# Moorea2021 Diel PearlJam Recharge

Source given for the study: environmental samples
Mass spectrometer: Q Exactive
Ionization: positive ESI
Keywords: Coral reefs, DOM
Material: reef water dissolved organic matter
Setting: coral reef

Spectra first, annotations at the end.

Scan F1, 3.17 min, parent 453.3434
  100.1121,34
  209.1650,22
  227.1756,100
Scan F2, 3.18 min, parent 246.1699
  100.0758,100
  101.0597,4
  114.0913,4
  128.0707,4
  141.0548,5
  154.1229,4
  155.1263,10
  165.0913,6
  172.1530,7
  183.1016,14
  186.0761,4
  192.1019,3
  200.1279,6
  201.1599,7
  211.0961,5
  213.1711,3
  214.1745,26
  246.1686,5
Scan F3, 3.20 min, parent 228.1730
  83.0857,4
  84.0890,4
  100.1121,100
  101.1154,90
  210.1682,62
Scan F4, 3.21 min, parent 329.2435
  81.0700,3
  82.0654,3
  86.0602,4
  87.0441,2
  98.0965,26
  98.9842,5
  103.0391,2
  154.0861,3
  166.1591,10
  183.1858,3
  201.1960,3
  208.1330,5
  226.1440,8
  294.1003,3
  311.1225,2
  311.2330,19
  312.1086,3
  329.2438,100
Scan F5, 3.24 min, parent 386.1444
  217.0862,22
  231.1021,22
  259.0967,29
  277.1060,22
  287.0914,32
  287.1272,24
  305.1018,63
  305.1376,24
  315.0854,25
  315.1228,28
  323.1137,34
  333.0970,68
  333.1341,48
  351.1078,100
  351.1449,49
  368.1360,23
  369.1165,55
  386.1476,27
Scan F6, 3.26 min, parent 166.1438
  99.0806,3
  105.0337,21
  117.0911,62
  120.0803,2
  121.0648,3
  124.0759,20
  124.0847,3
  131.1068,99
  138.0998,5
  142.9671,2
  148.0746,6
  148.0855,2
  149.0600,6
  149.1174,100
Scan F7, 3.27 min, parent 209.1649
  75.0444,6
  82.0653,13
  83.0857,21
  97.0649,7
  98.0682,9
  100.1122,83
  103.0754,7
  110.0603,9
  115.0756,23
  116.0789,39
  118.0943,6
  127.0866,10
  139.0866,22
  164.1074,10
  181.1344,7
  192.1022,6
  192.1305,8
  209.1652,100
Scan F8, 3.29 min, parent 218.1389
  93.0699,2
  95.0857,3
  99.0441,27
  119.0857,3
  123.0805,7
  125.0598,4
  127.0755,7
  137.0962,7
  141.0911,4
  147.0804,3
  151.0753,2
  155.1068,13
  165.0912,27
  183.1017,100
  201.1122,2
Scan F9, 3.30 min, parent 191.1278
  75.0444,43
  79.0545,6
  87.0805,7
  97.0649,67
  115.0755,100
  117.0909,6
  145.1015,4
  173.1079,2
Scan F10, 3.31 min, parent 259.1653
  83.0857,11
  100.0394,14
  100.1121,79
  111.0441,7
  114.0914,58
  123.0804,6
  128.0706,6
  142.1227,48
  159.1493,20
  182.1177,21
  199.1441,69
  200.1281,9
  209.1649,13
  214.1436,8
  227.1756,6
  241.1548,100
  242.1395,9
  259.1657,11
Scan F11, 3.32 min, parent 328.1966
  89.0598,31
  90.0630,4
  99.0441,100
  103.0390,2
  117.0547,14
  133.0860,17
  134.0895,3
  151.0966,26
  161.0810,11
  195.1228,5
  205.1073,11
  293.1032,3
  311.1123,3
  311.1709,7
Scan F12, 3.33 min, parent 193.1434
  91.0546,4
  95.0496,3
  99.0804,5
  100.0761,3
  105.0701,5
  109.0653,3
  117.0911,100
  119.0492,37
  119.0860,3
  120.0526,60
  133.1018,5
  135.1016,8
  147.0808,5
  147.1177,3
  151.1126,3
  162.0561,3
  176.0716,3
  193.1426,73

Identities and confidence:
F1 (453.3434): Ion formula C24H45N4O4+; adduct and structure open.
Peak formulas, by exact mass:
  227.1756: C12H23N2O2+
  209.1650: C12H21N2O+
  100.1121: C6H14N+
F2 (246.1699): Ion formula C12H24NO4+; adduct and structure open.
Peak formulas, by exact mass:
  246.1686: precursor
  200.1279: C10H18NO3+
  183.1016: C10H15O3+
  165.0913: C10H13O2+
  154.1229: C9H16NO+
  100.0758: C5H10NO+
F3 (228.1730): No confident match or formula.
F4 (329.2435): C17H33N2O4+; most likely C17H32N2O4 as [M+H]+. No structure assigned.
Peak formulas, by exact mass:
  329.2438: precursor
  311.2330: C17H31N2O3+
  226.1440: C12H20NO3+
  201.1960: C11H25N2O+
  183.1858: C11H23N2+
  166.1591: C11H20N+
  154.0861: C8H12NO2+
  103.0391: C4H7O3+
  98.0965: C6H12N+
  87.0441: C4H7O2+
  86.0602: C4H8NO+
  82.0654: C5H8N+
  81.0700: C6H9+
F5 (386.1444): C17H24NO9+; most likely C17H20O9 as [M+NH4]+. No structure assigned.
Peak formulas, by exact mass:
  386.1476: precursor
  351.1078: C17H19O8+
  333.0970: C17H17O7+
  323.1137: C16H19O7+
  315.0854: C17H15O6+
  305.1018: C16H17O6+
  287.0914: C16H15O5+
  259.0967: C15H15O4+
  231.1021: C14H15O3+
  217.0862: C13H13O3+
F6 (166.1438): C7H20NO3+; most likely C7H16O3 as [M+NH4]+. No structure assigned. (p = 0.93).
Peak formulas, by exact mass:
  149.1174: C7H17O3+
  131.1068: C7H15O2+
  117.0911: C6H13O2+
F7 (209.1649): Ion formula C12H21N2O+; adduct and structure open.
Peak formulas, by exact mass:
  209.1652: precursor
  181.1344: C10H17N2O+
  164.1074: C10H14NO+
  139.0866: C7H11N2O+
  127.0866: C6H11N2O+
  110.0603: C6H8NO+
  100.1122: C6H14N+
  97.0649: C6H9O+
  83.0857: C6H11+
  82.0653: C5H8N+
F8 (218.1389): C10H20NO4+; most likely C10H16O4 as [M+NH4]+. No structure assigned.
Peak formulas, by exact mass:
  183.1017: C10H15O3+
  165.0912: C10H13O2+
  155.1068: C9H15O2+
  141.0911: C8H13O2+
  137.0962: C9H13O+
  127.0755: C7H11O2+
  123.0805: C8H11O+
  99.0441: C5H7O2+
Candidates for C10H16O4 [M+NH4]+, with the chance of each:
  6,9-dioxo-decanoic acid, CC(=O)CCC(=O)CCCCC(=O)O 18%
  other 82%
F9 (191.1278): Ion formula C9H19O4+; adduct and structure open.
Peak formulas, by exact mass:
  117.0909: C6H13O2+
  115.0755: C6H11O2+
  97.0649: C6H9O+
  87.0805: C5H11O+
  79.0545: C6H7+
  75.0444: C3H7O2+
F10 (259.1653): C12H23N2O4+; most likely C12H22N2O4 as [M+H]+. No structure assigned. (p = 0.99).
Peak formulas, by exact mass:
  259.1657: precursor
  242.1395: C12H20NO4+
  241.1548: C12H21N2O3+
  214.1436: C11H20NO3+
  200.1281: C10H18NO3+
  199.1441: C10H19N2O2+
  182.1177: C10H16NO2+
  159.1493: C8H19N2O+
  142.1227: C8H16NO+
  128.0706: C6H10NO2+
  123.0804: C8H11O+
  114.0914: C6H12NO+
  111.0441: C6H7O2+
  100.1121: C6H14N+
  100.0394: C4H6NO2+
  83.0857: C6H11+
Candidates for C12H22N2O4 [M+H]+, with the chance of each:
  CC(=O)NCCCCCCNC(=O)CCC(=O)O (in silico) 17%
  other 83%
F11 (328.1966): C13H30NO8+; most likely C13H26O8 as [M+NH4]+. No structure assigned. (p = 0.96).
Peak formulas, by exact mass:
  311.1709: C13H27O8+
  195.1228: C8H19O5+
  161.0810: C7H13O4+
  151.0966: C6H15O4+
  133.0860: C6H13O3+
  117.0547: C5H9O3+
  99.0441: C5H7O2+
  89.0598: C4H9O2+
F12 (193.1434): C9H21O4+; most likely C9H20O4 as [M+H]+. No structure assigned. Likely class: Organooxygen compounds. (p = 0.96).
Peak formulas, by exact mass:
  193.1426: precursor
  135.1016: C6H15O3+
  117.0911: C6H13O2+
  105.0701: C8H9+
  99.0804: C6H11O+
  91.0546: C7H7+
Candidates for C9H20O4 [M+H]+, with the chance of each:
  3-[3-(3-hydroxypropoxy)propoxy]propan-1-ol, OCCCOCCCOCCCO 6%
  1-[2-(2-hydroxypropoxy)propoxy]propan-2-ol, CC(O)COCC(C)OCC(C)O 6%
  2-[2-(2-hydroxypropoxy)propoxy]propan-1-ol, CC(O)COC(C)COC(C)CO 4%
  2-[1-(2-hydroxypropoxy)propan-2-yloxy]propan-1-ol, CC(O)COCC(C)OC(C)CO 4%
  other 80%
